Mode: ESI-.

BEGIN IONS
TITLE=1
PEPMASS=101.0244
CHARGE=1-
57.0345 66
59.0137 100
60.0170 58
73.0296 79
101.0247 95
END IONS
Composition C4H5O3-; not identified further. It comes off at 411 s. CE 40.
Peaks:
101.0247 precursor
73.0296 C3H5O2- (CO lost)
59.0137 C2H3O2- (C2H2O lost)
57.0345 C3H5O- (CO2 lost)

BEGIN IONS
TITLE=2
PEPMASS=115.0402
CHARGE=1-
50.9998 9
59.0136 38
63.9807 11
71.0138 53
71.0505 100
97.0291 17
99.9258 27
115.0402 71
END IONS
Composition C5H7O3-; not identified further. It comes off at 397 s. CE 40.
Peaks:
115.0402 precursor
97.0291 C5H5O2- (H2O lost)
71.0505 C4H7O- (CO2 lost)
71.0138 C3H3O2- (C2H4O lost)
59.0136 C2H3O2- (C3H4O lost)

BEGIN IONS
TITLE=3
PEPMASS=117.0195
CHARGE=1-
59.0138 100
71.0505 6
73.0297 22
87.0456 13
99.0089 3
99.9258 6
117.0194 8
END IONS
Composition C4H5O4-; not identified further. It comes off at 404 s. CE 40.
Peaks:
117.0194 precursor
73.0297 C3H5O2- (CO2 lost)
59.0138 C2H3O2- (C2H2O2 lost)

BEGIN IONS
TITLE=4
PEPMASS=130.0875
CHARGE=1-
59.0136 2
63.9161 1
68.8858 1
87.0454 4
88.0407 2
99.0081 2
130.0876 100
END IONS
Composition C6H12NO2-; not identified further. Class: Carboxylic acids and derivatives. It comes off at 404 s. CE 40.
Peaks:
130.0876 precursor
88.0407 C3H6NO2- (C3H6 lost)
87.0454 C4H7O2- (C2H5N lost)
59.0136 C2H3O2- (C4H9N lost)

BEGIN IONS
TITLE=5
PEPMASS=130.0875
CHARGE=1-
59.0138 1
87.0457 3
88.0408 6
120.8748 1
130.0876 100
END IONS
Composition C6H12NO2-; not identified further. It comes off at 416 s. CE 40.
Peaks:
130.0876 precursor
88.0408 C3H6NO2- (C3H6 lost)
87.0457 C4H7O2- (C2H5N lost)
59.0138 C2H3O2- (C4H9N lost)

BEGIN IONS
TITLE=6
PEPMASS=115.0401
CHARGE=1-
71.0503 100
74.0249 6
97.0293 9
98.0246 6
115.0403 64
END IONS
Composition C5H7O3-; not identified further. It comes off at 421 s. CE 40.
Peaks:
115.0403 precursor
97.0293 C5H5O2- (H2O lost)
71.0503 C4H7O- (CO2 lost)

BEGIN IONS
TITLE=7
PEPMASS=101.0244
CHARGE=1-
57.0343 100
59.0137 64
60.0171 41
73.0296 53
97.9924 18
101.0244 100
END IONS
Composition C4H5O3-; not identified further. It comes off at 399 s. CE 40.
Peaks:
101.0244 precursor
73.0296 C3H5O2- (CO lost)
59.0137 C2H3O2- (C2H2O lost)
57.0343 C3H5O- (CO2 lost)

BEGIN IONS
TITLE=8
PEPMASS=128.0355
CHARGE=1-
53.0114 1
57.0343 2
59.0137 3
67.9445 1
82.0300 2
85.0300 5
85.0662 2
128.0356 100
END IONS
Composition C5H6NO3-; not identified further. It comes off at 408 s. CE 40.
Peaks:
128.0356 precursor
85.0300 C4H5O2- (HNCO lost)
82.0300 C4H4NO- (CH2O2 lost)
59.0137 C2H3O2- (C3H3NO lost)
57.0343 C3H5O- (C2HNO2 lost)

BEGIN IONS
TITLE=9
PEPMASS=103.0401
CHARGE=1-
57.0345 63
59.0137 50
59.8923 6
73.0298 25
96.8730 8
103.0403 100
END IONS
Composition C4H7O3-; not identified further. It comes off at 411 s. CE 40.
Peaks:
103.0403 precursor
73.0298 C3H5O2- (CH2O lost)
59.0137 C2H3O2- (C2H4O lost)
57.0345 C3H5O- (CH2O2 lost)

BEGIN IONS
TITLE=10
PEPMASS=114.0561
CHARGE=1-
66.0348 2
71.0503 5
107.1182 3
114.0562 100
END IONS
Composition C5H8NO2-; not identified further. It comes off at 403 s. CE 40.
Peaks:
114.0562 precursor
71.0503 C4H7O- (HNCO lost)
66.0348 C4H4N- (CH4O2 lost)

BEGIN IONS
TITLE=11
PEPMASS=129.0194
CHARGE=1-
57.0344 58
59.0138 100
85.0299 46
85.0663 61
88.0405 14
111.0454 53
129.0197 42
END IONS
Likely formula C5H6O4 ([M-H]-, ion C5H5O4-). It comes off at 422 s. CE 40.
Peaks:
129.0197 precursor
85.0299 C4H5O2- (CO2 lost)
59.0138 C2H3O2- (C3H2O2 lost)
57.0344 C3H5O- (C2O3 lost)
Candidates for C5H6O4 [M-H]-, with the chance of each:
Itaconic acid, C=C(CC(=O)O)C(=O)O: 47%
Acetylpyruvic acid, CC(=O)CC(=O)C(=O)O: 9%
3-hydroxy-3-methyloxolane-2,5-dione, CC1(O)CC(=O)OC1=O: 4%
O=C1CCC(C(=O)O)O1: 4%
something else: 36%

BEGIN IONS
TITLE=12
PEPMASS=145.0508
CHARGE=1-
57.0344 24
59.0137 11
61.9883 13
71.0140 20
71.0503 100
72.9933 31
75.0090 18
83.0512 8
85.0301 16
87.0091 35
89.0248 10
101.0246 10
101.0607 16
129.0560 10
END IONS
Composition C6H9O4-; not identified further. It comes off at 394 s. CE 40.
Peaks:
101.0607 C5H9O2- (CO2 lost)
101.0246 C4H5O3- (C2H4O lost)
89.0248 C3H5O3- (C3H4O lost)
87.0091 C3H3O3- (C3H6O lost)
85.0301 C4H5O2- (C2H4O2 lost)
83.0512 C5H7O- (CH2O3 lost)
75.0090 C2H3O3- (C4H6O lost)
72.9933 C2HO3- (C4H8O lost)
71.0503 C4H7O- (C2H2O3 lost)
71.0140 C3H3O2- (C3H6O2 lost)
59.0137 C2H3O2- (C4H6O2 lost)
57.0344 C3H5O- (C3H4O3 lost)

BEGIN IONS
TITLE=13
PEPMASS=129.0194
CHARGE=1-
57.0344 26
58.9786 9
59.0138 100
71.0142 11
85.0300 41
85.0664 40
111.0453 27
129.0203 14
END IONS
Likely formula C5H6O4 ([M-H]-, ion C5H5O4-). It comes off at 409 s. CE 40.
Peaks:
129.0203 precursor
85.0300 C4H5O2- (CO2 lost)
71.0142 C3H3O2- (C2H2O2 lost)
59.0138 C2H3O2- (C3H2O2 lost)
57.0344 C3H5O- (C2O3 lost)
Candidates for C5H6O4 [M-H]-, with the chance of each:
Itaconic acid, C=C(CC(=O)O)C(=O)O: 47%
Acetylpyruvic acid, CC(=O)CC(=O)C(=O)O: 9%
3-hydroxy-3-methyloxolane-2,5-dione, CC1(O)CC(=O)OC1=O: 4%
O=C1CCC(C(=O)O)O1: 4%
something else: 36%

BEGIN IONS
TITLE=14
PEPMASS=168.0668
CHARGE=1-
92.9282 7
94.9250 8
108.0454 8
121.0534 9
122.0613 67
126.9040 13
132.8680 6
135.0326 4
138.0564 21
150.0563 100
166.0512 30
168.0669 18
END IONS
C8H11NO3, seen as [M-H]-. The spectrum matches pyridoxine, Cc1ncc(CO)c(CO)c1O (MSI level 2). Belongs to Pyridines and derivatives. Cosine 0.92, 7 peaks. It comes off at 413 s. CE 40.
Peaks:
168.0669 precursor
150.0563 C8H8NO2- (H2O lost)
138.0564 C7H8NO2- (CH2O lost)
122.0613 C7H8NO- (CH2O2 lost)
108.0454 C6H6NO- (C2H4O2 lost)

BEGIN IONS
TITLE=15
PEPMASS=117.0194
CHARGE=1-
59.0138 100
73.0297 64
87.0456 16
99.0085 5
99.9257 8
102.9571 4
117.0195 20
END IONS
Composition C4H5O4-; not identified further. It comes off at 416 s. CE 40.
Peaks:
117.0195 precursor
99.0085 C4H3O3- (H2O lost)
73.0297 C3H5O2- (CO2 lost)
59.0138 C2H3O2- (C2H2O2 lost)

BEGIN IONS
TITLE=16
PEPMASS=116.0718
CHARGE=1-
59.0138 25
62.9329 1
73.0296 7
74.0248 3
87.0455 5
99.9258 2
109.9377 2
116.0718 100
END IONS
Composition C5H10NO2-; not identified further. It comes off at 406 s. CE 40.
Peaks:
116.0718 precursor
87.0455 C4H7O2- (CH3N lost)
74.0248 C2H4NO2- (C3H6 lost)
73.0296 C3H5O2- (C2H5N lost)
59.0138 C2H3O2- (C3H7N lost)

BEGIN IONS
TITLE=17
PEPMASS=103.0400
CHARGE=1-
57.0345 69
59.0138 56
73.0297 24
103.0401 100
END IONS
Composition C4H7O3-; not identified further. It comes off at 399 s. CE 40.
Peaks:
103.0401 precursor
73.0297 C3H5O2- (CH2O lost)
59.0138 C2H3O2- (C2H4O lost)
57.0345 C3H5O- (CH2O2 lost)

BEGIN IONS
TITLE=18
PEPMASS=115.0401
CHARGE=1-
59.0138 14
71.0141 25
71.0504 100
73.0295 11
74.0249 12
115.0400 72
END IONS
Composition C5H7O3-; not identified further. It comes off at 409 s. CE 40.
Peaks:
115.0400 precursor
73.0295 C3H5O2- (C2H2O lost)
71.0504 C4H7O- (CO2 lost)
71.0141 C3H3O2- (C2H4O lost)
59.0138 C2H3O2- (C3H4O lost)

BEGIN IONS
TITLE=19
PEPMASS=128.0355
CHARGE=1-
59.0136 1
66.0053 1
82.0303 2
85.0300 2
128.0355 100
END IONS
Composition C5H6NO3-; not identified further. It comes off at 420 s. CE 40.
Peaks:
128.0355 precursor
85.0300 C4H5O2- (HNCO lost)
82.0303 C4H4NO- (CH2O2 lost)
59.0136 C2H3O2- (C3H3NO lost)

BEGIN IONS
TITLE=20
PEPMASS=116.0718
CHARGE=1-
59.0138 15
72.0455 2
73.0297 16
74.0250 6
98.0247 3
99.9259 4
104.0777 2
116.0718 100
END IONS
Composition C5H10NO2-; not identified further. Class: Carboxylic acids and derivatives. It comes off at 418 s. CE 40.
Peaks:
116.0718 precursor
74.0250 C2H4NO2- (C3H6 lost)
73.0297 C3H5O2- (C2H5N lost)
72.0455 C3H6NO- (C2H4O lost)
59.0138 C2H3O2- (C3H7N lost)

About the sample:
Source: Mus musculus
Acquired on: Thermo Q Exactive Plus Orbitrap
Genotype: ApoE knockout
Treatment: untreated
Material: bone marrow-derived macrophages
This injection: chromatography: HILIC; XBridge Amide (100 x 4.6mm, 3.5um)
Title: Apolipoprotein E suppresses hyperlipidemia-driven hematopoiesis & inflammation by controlling mitochondrial metabolism
